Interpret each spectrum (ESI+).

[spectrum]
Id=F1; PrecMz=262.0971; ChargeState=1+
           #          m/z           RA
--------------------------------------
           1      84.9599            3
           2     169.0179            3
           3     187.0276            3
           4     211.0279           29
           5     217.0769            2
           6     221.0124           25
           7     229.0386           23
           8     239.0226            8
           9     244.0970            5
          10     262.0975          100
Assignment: Unknown. Observed at 7.0 min.

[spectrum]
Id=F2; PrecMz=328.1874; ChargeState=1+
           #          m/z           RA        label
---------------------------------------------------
           1      85.0400            3
           2      86.0966            9    C5H12N+
           3      96.0810            2
           4     113.1071            6   C6H13N2+
           5     118.0861           20  C5H12NO2+
           6     141.1022           62 C7H13N2O+ (C8H13NO4 lost)
           7     169.0975           14 C8H13N2O2+ (C7H13NO3 lost)
           8     211.1079          100 C10H15N2O3+ (C5H11NO2 lost)
           9     282.1815            3
Assignment: Ion C15H26N3O5+, likely [M+H]+ of C15H25N3O5; structure open. Class: Carboxylic acids and derivatives. (p = 0.99). Observed at 7.2 min.
Structure candidates for C15H25N3O5 [M+H]+, most likely first: CC(C)CC1NC(=O)C(CC(=O)NC(C(=O)O)C(C)C)NC1=O (in silico) 13% | CC(C)C(NC(=O)CCC1NC(=O)C(C(C)C)NC1=O)C(=O)O (in silico) 4% | not listed 83%

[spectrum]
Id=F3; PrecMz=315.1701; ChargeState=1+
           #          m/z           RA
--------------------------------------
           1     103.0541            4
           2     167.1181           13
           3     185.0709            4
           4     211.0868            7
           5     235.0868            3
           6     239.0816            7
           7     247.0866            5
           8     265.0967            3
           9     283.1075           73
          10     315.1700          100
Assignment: Unassigned. Observed at 7.3 min.

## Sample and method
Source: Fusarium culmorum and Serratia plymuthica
Acquired on: Q-Exactive
Preparation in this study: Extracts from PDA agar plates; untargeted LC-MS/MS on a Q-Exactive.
Medium: PDA agar
Treatment: co-culture interaction zone
Study: Fusarium - Serratia Interaction
